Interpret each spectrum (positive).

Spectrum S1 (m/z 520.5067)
520.506	15 = precursor
502.497	24
416.037	13
360.025	11
346.972	13
345.976	32
344.975	17
301.059	55
300.061	100
299.061	99
281.052	12
280.263	18
264.267	52 = C18H34N+
239.094	15
225.042	13
169.052	12
168.055	21
167.054	86
149.044	43
91.057	62
73.046	47
69.069	17 = C5H9+
Interpretation: Head-group and chain ions give ceramide: Cer 18:1;O2/16:0, C34H67NO3, [M+H-H2O]+. Eluted at 18.8 min.

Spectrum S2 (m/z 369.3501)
369.349	100 = precursor
215.178	18 = C16H23+
175.147	24 = C13H19+
161.132	60 = C12H17+
149.132	25 = C11H17+
147.116	81 = C11H15+
135.116	48 = C10H15+
133.100	22 = C10H13+
123.116	21 = C9H15+
121.100	23 = C9H13+
119.085	20 = C9H11+
109.101	56 = C8H13+
107.085	22 = C8H11+
105.069	18 = C8H9+
97.101	17 = C7H13+
95.085	52 = C7H11+
93.069	18 = C7H9+
83.085	26 = C6H11+
81.069	47 = C6H9+
69.069	23 = C5H9+
67.054	16 = C5H7+
57.070	18 = C4H9+
Interpretation: Composition C27H45+; not identified further. Likely class: Steroids and steroid derivatives. Eluted at 18.8 min.

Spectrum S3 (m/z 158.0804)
158.080	100 = precursor
144.000	15
143.072	20
140.070	14 = C7H10NO2+ (H2O lost)
130.064	20
129.985	26
112.111	12
112.075	55 = C6H10NO+ (CH2O2 lost)
100.075	9 = C5H10NO+ (C2H2O2 lost)
98.059	68 = C5H8NO+ (C2H4O2 lost)
86.059	11 = C4H8NO+ (C3H4O2 lost)
84.959	16
84.080	26 = C5H10N+ (C2H2O3 lost)
84.044	32 = C4H6NO+ (C3H6O2 lost)
81.033	9 = C5H5O+ (C2H7NO2 lost)
71.049	10 = C4H7O+ (C3H5NO2 lost)
70.064	30 = C4H8N+ (C3H4O3 lost)
68.049	14 = C4H6N+ (C3H6O3 lost)
58.065	11 = C3H8N+
56.964	10
56.049	26 = C3H6N+
55.054	13 = C4H7+
Interpretation: Composition C7H12NO3+; not identified further. Eluted at 18.8 min.

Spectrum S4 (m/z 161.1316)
161.131	39 = precursor
146.994	10
146.072	17
133.100	24 = C10H13+ (C2H4 lost)
133.064	10
133.034	31
132.978	18
121.064	9
119.085	66 = C9H11+ (C3H6 lost)
119.068	11
117.069	19 = C9H9+ (C3H8 lost)
115.053	11
105.069	100 = C8H9+ (C4H8 lost)
103.023	28
93.069	16 = C7H9+ (C5H8 lost)
91.053	64 = C7H7+ (C5H10 lost)
85.013	9
81.069	18 = C6H9+ (C6H8 lost)
79.053	21 = C6H7+ (C6H10 lost)
67.054	15 = C5H7+ (C7H10 lost)
56.964	19
55.054	12 = C4H7+
Interpretation: Composition C12H17+; not identified further. Eluted at 18.8 min.

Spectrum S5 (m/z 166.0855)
166.085	41 = precursor
148.075	14 = C9H10NO+ (H2O lost)
148.038	10
138.090	9 = C8H12NO+ (CO lost)
138.054	14 = C7H8NO2+ (C2H4 lost)
129.015	7
124.075	11 = C7H10NO+ (C2H2O lost)
122.059	5 = C7H8NO+ (C2H4O lost)
120.080	100 = C8H10N+ (CH2O2 lost)
110.059	8 = C6H8NO+ (C3H4O lost)
108.044	26 = C6H6NO+ (C3H6O lost)
106.064	6 = C7H8N+ (C2H4O2 lost)
103.053	14 = C8H7+ (CH5NO2 lost)
96.044	9 = C5H6NO+ (C4H6O lost)
95.049	5 = C6H7O+ (C3H5NO lost)
94.065	7 = C6H8N+ (C3H4O2 lost)
91.054	7 = C7H7+ (C2H5NO2 lost)
82.065	6 = C5H8N+ (C4H4O2 lost)
80.049	11 = C5H6N+ (C4H6O2 lost)
79.053	9 = C6H7+ (C3H5NO2 lost)
67.054	6 = C5H7+ (C4H5NO2 lost)
53.939	7
Interpretation: Likely formula C9H11NO2 ([M+H]+, ion C9H12NO2+). Eluted at 18.8 min.
Ranked candidates for C9H11NO2 [M+H]+: 27% Phenylalanine, NC(Cc1ccccc1)C(=O)O | 3% CN1C2=C3C(O)CC(C=C2)OC31 (in silico) | 70% other

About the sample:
Organism or sample type: Homo sapiens
Mass spectrometer: Orbitrap Fusion Lumos
This injection: material: plasma (NIST RM 8231 suite); extract: cold ethanol protein precipitation; group: suite 2 material A; method: C18 HSS T3, positive mode
Study: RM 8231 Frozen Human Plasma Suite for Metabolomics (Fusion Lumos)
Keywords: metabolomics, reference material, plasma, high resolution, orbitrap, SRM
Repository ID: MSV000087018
